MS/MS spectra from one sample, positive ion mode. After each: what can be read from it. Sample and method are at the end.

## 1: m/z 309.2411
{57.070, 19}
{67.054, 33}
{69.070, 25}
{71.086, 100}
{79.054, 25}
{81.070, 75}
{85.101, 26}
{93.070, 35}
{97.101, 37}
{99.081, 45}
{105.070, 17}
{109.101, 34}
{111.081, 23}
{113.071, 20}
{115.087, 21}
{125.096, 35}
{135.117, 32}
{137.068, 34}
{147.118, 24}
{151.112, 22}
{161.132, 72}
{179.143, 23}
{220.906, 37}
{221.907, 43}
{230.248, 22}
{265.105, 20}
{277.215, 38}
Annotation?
The ion is C19H33O3+. It comes off at 5.8 min.
Annotated peaks: 277.215 C18H29O2+ (loss of CH4O) | 179.143 C12H19O+ | 161.132 C12H17+ | 151.112 C10H15O+ | 147.118 C11H15+ | 135.117 C10H15+ | 125.096 C8H13O+ | 111.081 C7H11O+ | 109.101 C8H13+ | 105.070 C8H9+ | 99.081 C6H11O+ | 97.101 C7H13+ | 93.070 C7H9+ | 85.101 C6H13+ | 81.070 C6H9+ | 79.054 C6H7+ | 71.086 C5H11+ | 69.070 C5H9+ | 67.054 C5H7+ | 57.070 C4H9+

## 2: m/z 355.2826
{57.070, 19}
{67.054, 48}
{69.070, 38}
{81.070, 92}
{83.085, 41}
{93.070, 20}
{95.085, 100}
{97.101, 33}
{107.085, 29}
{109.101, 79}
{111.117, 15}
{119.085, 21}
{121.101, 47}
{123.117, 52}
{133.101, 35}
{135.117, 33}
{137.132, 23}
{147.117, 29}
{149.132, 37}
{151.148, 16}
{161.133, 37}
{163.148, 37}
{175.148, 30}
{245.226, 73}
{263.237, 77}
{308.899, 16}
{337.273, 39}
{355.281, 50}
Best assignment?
MG 18:2, C21H38O4, [M+H]+ (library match). The chain is known only by its carbons and double bonds. It comes off at 8.1 min.
Annotated peaks: 355.281 C21H39O4+ precursor | 337.273 C21H37O3+ (loss of H2O) | 263.237 C18H31O+ (loss of C3H8O3) | 245.226 C18H29+ | 175.148 C13H19+ | 163.148 C12H19+ | 161.133 C12H17+ | 151.148 C11H19+ | 149.132 C11H17+ | 147.117 C11H15+ | 137.132 C10H17+ | 135.117 C10H15+ | 133.101 C10H13+ | 123.117 C9H15+ | 121.101 C9H13+ | 119.085 C9H11+ | 111.117 C8H15+ | 109.101 C8H13+ | 107.085 C8H11+ | 97.101 C7H13+ | 95.085 C7H11+ | 93.070 C7H9+ | 83.085 C6H11+ | 81.070 C6H9+

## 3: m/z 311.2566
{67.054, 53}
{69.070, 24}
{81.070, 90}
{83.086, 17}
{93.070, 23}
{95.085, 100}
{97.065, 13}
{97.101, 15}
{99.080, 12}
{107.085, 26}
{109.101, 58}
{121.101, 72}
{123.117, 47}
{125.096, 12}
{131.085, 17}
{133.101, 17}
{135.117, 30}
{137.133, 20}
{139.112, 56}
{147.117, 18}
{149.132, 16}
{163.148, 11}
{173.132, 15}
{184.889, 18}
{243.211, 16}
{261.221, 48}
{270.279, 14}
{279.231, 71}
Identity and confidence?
The ion is C19H35O3+. It comes off at 8.1 min.
Annotated peaks: 279.231 C18H31O2+ (loss of CH4O) | 261.221 C18H29O+ (loss of CH6O2) | 243.211 C18H27+ (loss of CH8O3) | 163.148 C12H19+ | 149.132 C11H17+ | 147.117 C11H15+ | 139.112 C9H15O+ | 137.133 C10H17+ | 135.117 C10H15+ | 133.101 C10H13+ | 131.085 C10H11+ | 125.096 C8H13O+ | 123.117 C9H15+ | 121.101 C9H13+ | 109.101 C8H13+ | 107.085 C8H11+ | 99.080 C6H11O+ | 97.101 C7H13+ | 97.065 C6H9O+ | 95.085 C7H11+ | 93.070 C7H9+ | 83.086 C6H11+ | 81.070 C6H9+ | 69.070 C5H9+ | 67.054 C5H7+

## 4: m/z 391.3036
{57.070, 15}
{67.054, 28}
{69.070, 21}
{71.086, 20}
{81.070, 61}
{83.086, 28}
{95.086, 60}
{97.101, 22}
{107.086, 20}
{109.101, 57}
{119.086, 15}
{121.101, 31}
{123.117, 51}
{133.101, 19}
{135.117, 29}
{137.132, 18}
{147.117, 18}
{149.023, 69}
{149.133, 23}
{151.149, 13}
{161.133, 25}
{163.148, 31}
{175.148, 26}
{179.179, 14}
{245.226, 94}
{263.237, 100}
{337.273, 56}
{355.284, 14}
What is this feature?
C21H43O6+; most likely C21H42O6 as [M+H]+. No structure assigned. It comes off at 5.6 min.
Annotated peaks: 355.284 C21H39O4+ (loss of 2 H2O) | 337.273 C21H37O3+ (loss of 3 H2O) | 263.237 C18H31O+ | 245.226 C18H29+ | 179.179 C13H23+ | 175.148 C13H19+ | 163.148 C12H19+ | 161.133 C12H17+ | 151.149 C11H19+ | 149.133 C11H17+ | 147.117 C11H15+ | 137.132 C10H17+ | 135.117 C10H15+ | 133.101 C10H13+ | 123.117 C9H15+ | 121.101 C9H13+ | 119.086 C9H11+ | 109.101 C8H13+ | 107.086 C8H11+ | 97.101 C7H13+ | 95.086 C7H11+ | 83.086 C6H11+ | 81.070 C6H9+ | 71.086 C5H11+ | 69.070 C5H9+ | 67.054 C5H7+ | 57.070 C4H9+

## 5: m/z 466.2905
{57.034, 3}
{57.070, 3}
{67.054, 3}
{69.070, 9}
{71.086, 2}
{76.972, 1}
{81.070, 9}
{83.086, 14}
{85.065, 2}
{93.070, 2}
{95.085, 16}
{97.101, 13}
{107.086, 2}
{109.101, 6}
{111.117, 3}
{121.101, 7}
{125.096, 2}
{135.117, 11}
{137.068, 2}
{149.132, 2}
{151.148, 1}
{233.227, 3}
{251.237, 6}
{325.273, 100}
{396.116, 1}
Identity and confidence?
[M+H]+ of LPE 17:1, C22H44NO7P (rule-based lipid annotation). The chain is known only by its carbons and double bonds. It comes off at 6.6 min.
Annotated peaks: 325.273 C20H37O3+ | 251.237 C17H31O+ | 135.117 C10H15+ | 121.101 C9H13+ | 109.101 C8H13+ | 97.101 C7H13+ | 95.085 C7H11+ | 83.086 C6H11+ | 81.070 C6H9+ | 69.070 C5H9+

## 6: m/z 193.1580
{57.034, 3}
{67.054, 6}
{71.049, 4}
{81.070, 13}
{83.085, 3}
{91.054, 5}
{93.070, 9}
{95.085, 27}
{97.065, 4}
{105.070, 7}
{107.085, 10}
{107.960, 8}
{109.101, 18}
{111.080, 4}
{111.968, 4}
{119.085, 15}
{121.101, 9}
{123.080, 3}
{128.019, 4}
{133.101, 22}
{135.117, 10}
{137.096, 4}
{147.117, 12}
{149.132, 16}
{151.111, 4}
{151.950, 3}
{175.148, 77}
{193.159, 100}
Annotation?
Level 3: related to the [M+H-2H2O]+ ion of 12-Hydroxy lauric acid, O=C(O)CCCCCCCCCCCO, with +C (+12.0000 Da). That gives C13H21O+. The link is tentative. It comes off at 7.3 min.
Annotated peaks: 193.159 C13H21O+ precursor | 175.148 C13H19+ (loss of H2O) | 151.111 C10H15O+ (loss of C3H6) | 149.132 C11H17+ (loss of C2H4O) | 147.117 C11H15+ (loss of C2H6O) | 137.096 C9H13O+ (loss of C4H8) | 135.117 C10H15+ (loss of C3H6O) | 133.101 C10H13+ (loss of C3H8O) | 123.080 C8H11O+ (loss of C5H10) | 121.101 C9H13+ (loss of C4H8O) | 119.085 C9H11+ (loss of C4H10O) | 111.080 C7H11O+ (loss of C6H10) | 109.101 C8H13+ (loss of C5H8O) | 107.085 C8H11+ (loss of C5H10O) | 105.070 C8H9+ (loss of C5H12O) | 97.065 C6H9O+ (loss of C7H12) | 95.085 C7H11+ (loss of C6H10O) | 93.070 C7H9+ | 91.054 C7H7+ | 83.085 C6H11+ | 81.070 C6H9+ | 71.049 C4H7O+ | 67.054 C5H7+ | 57.034 C3H5O+

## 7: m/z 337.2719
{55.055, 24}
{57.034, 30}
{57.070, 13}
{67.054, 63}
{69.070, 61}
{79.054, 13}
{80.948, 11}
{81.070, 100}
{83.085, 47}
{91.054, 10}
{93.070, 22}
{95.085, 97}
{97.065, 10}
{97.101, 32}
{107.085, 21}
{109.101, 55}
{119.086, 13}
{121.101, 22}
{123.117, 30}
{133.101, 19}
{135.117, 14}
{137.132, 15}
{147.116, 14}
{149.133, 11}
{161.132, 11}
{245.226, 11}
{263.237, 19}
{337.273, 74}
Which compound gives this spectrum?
[M+H-H2O]+ of MG 18:2, C21H38O4. It comes off at 8.1 min.
Annotated peaks: 337.273 C21H37O3+ precursor | 263.237 C18H31O+ (loss of C3H6O2) | 245.226 C18H29+ (loss of C3H8O3) | 161.132 C12H17+ | 149.133 C11H17+ | 147.116 C11H15+ | 137.132 C10H17+ | 135.117 C10H15+ | 133.101 C10H13+ | 123.117 C9H15+ | 121.101 C9H13+ | 119.086 C9H11+ | 109.101 C8H13+ | 107.085 C8H11+ | 97.101 C7H13+ | 97.065 C6H9O+ | 95.085 C7H11+ | 93.070 C7H9+ | 91.054 C7H7+ | 83.085 C6H11+ | 81.070 C6H9+ | 79.054 C6H7+ | 69.070 C5H9+ | 67.054 C5H7+ | 57.070 C4H9+ | 57.034 C3H5O+ | 55.055 C4H7+

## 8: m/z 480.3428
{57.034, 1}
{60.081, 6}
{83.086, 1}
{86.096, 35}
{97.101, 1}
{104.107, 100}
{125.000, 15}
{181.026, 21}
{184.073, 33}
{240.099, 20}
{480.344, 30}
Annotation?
The ion is C24H51NO6P+. Likely class: Glycerophospholipids. It comes off at 7.2 min.
Annotated peaks: 480.344 C24H51NO6P+ precursor | 240.099 C8H19NO5P+ | 184.073 C5H15NO4P+ | 181.026 C5H10O5P+ | 125.000 C2H6O4P+ | 104.107 C5H14NO+ | 86.096 C5H12N+ | 60.081 C3H10N+

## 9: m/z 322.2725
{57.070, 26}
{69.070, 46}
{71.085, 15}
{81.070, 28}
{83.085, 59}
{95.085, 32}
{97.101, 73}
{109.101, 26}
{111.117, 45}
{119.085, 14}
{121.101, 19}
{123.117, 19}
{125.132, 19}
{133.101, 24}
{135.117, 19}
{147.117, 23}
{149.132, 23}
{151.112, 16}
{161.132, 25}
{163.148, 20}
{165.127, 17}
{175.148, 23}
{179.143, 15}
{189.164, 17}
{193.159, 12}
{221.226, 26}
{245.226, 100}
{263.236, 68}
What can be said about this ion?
The ion is C20H36NO2+. It comes off at 7.3 min.
Annotated peaks: 263.236 C18H31O+ (loss of C2H5NO) | 245.226 C18H29+ (loss of C2H7NO2) | 221.226 C16H29+ | 193.159 C13H21O+ | 189.164 C14H21+ | 179.143 C12H19O+ | 175.148 C13H19+ | 165.127 C11H17O+ | 163.148 C12H19+ | 161.132 C12H17+ | 151.112 C10H15O+ | 149.132 C11H17+ | 147.117 C11H15+ | 135.117 C10H15+ | 133.101 C10H13+ | 125.132 C9H17+ | 123.117 C9H15+ | 121.101 C9H13+ | 119.085 C9H11+ | 111.117 C8H15+ | 109.101 C8H13+ | 97.101 C7H13+ | 95.085 C7H11+ | 83.085 C6H11+ | 81.070 C6H9+ | 71.085 C5H11+ | 69.070 C5H9+ | 57.070 C4H9+

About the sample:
Organism or sample type: Varecia variegata
Acquired on: Q Exactive
Study design: Fecal samples from 101 individuals of 25 zoo mammal species were profiled by untargeted LC-MS/MS, together with digested food samples and blanks. The study asks whether differences in gut microbiome composition between host species translate into differences in metabolome, and how host phylogeny, diet and gut morphology relate to it.
Material: feces
Method: LC-MS/MS, Q Exactive, DDA
Extract: 50% methanol
Title: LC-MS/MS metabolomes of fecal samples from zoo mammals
